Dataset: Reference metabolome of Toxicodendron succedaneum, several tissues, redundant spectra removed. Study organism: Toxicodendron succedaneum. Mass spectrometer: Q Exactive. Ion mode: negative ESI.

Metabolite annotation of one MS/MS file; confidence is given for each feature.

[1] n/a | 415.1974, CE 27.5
59.0138:999[C2H3O2-] 71.0137:29 85.0297:17 89.0247:18 101.0248:22 270.9890:10
Annotation: Composition C20H31O9-; not identified further.

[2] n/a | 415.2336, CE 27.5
59.0138:999[C2H3O2-] 60.0171:14 71.0139:56[C3H3O2-] 73.0294:15 85.0294:27 89.0244:29 101.0242:35 113.0248:21 119.0351:13 161.0464:15 270.9887:15 298.9838:14 373.2247:14 397.0565:10
Annotation: Composition C21H35O8-; not identified further.

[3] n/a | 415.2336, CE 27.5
59.0138:999[C2H3O2-] 60.0170:12 71.0138:87[C3H3O2-] 73.0296:20 85.0296:40[C4H5O2-] 89.0245:66[C3H5O3-] 99.0089:12 101.0245:71[C4H5O3-] 113.0245:46[C5H5O3-] 119.0352:25 125.0247:18 143.0355:10 151.0034:10 161.0457:18 270.9888:52 298.9850:34 397.0574:32 415.2338:19[C21H35O8- (precursor)]
Annotation: Composition C21H35O8-; not identified further.

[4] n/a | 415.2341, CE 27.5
59.0138:999[C2H3O2-] 71.0138:483[C3H3O2-] 73.0295:108[C3H5O2-] 83.0138:63[C4H3O2-] 85.0295:161[C4H5O2-] 89.0244:360[C3H5O3-] 101.0245:331[C4H5O3-] 113.0245:191[C5H5O3-] 119.0350:144[C4H7O4-] 123.0814:60[C8H11O-] 125.0244:76[C6H5O3-] 149.0971:118[C10H13O-] 151.0037:57 161.0454:119[C6H9O5-] 167.1078:98[C10H15O2-] 169.0140:76[C7H5O5-] 231.1236:651[C11H19O5-] 415.2330:197[C21H35O8- (precursor)]
Annotation: Likely formula C21H36O8 ([M-H]-, ion C21H35O8-). Class: Prenol lipids.

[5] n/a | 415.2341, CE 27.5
59.0138:999[C2H3O2-] 71.0138:76[C3H3O2-] 73.0297:19 85.0295:26 89.0244:51[C3H5O3-] 101.0245:51[C4H5O3-] 113.0244:35 119.0350:19 161.0453:34 270.9896:13 328.2049:17 373.2237:44[C19H33O7- (C2H2O lost)] 415.2335:22[C21H35O8- (precursor)]
Annotation: Composition C21H35O8-; not identified further.

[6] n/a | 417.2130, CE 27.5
58.0060:29 59.0138:999[C2H3O2-] 71.0138:538[C3H3O2-] 72.9931:39 85.0296:103[C4H5O2-] 87.0088:40[C3H3O3-] 89.0245:787[C3H5O3-] 95.0140:38 99.0452:192[C5H7O2-] 101.0244:277[C4H5O3-] 113.0245:216[C5H5O3-] 119.0350:367[C4H7O4-] 143.0352:54[C6H7O4-] 161.0453:39 179.0562:132[C6H11O6-] 237.1495:652[C14H21O3-] 238.1538:53 417.2109:40[C20H33O9- (precursor)]
Annotation: Likely formula C20H34O9 ([M-H]-, ion C20H33O9-).

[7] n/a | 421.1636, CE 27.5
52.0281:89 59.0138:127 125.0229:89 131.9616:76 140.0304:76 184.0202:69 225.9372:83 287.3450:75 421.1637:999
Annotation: Unknown.

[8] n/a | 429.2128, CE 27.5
59.0138:999[C2H3O2-] 71.0138:133[C3H3O2-] 73.0295:31 83.0139:22 85.0295:61[C4H5O2-] 89.0245:49[C3H5O3-] 95.0141:17 99.0088:19 101.0244:68[C4H5O3-] 113.0245:70[C5H5O3-] 119.0352:20 161.0455:26 223.1339:55[C13H19O3-] 225.1493:36 267.1234:47[C14H19O5-] 369.1917:132[C19H29O7- (C2H4O2 lost)] 370.1973:17 387.2026:105[C19H31O8- (C2H2O lost)]
Annotation: Composition C21H33O9-; not identified further.

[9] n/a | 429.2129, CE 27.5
57.0344:19 59.0138:999[C2H3O2-] 71.0139:182[C3H3O2-] 73.0295:63[C3H5O2-] 83.0138:18 85.0296:72[C4H5O2-] 89.0244:104[C3H5O3-] 101.0246:114[C4H5O3-] 113.0246:88[C5H5O3-] 119.0353:45[C4H7O4-] 207.1393:20 225.1495:78[C13H21O3-] 369.1919:256[C19H29O7- (C2H4O2 lost)] 370.1955:31 387.1522:18 387.2025:340[C19H31O8- (C2H2O lost)] 388.2053:37 429.2126:36[C21H33O9- (precursor)]
Annotation: Composition C21H33O9-; not identified further.

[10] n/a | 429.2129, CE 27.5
59.0138:999[C2H3O2-] 71.0138:240[C3H3O2-] 73.0295:195[C3H5O2-] 83.0139:59[C4H3O2-] 85.0296:83[C4H5O2-] 89.0245:87[C3H5O3-] 95.0141:18 101.0244:210[C4H5O3-] 113.0245:147[C5H5O3-] 119.0349:30 143.0354:17 152.0845:39 161.0455:63[C6H9O5-] 225.1496:46[C13H21O3-] 369.1921:144[C19H29O7- (C2H4O2 lost)] 370.1971:25 387.2020:127[C19H31O8- (C2H2O lost)] 388.2075:17
Annotation: Composition C21H33O9-; not identified further.

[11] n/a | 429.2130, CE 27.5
59.0138:999[C2H3O2-] 60.0172:15 71.0138:58[C3H3O2-] 89.0244:89[C3H5O3-] 101.0244:27 113.0246:24 119.0350:38 179.0560:20
Annotation: Likely formula C21H34O9 ([M-H]-, ion C21H33O9-).

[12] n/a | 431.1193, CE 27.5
59.0138:491[C2H3O2-] 71.0138:205[C3H3O2-] 73.0295:101[C3H5O2-] 89.0245:156[C3H5O3-] 99.0453:99[C5H7O2-] 101.0245:206[C4H5O3-] 117.0558:267[C5H9O3-] 123.0088:110 125.0245:361[C6H5O3-] 151.0037:88 163.0611:118[C6H11O5-] 168.0064:114[C7H4O5-•] 169.0142:617[C7H5O5-] 211.0247:420[C9H7O6-] 271.0459:579[C11H11O8-] 279.1084:373[C11H19O8-] 331.0667:90[C13H15O10-] 431.1181:999[C18H23O12- (precursor)]
Annotation: Likely formula C18H24O12 ([M-H]-, ion C18H23O12-).
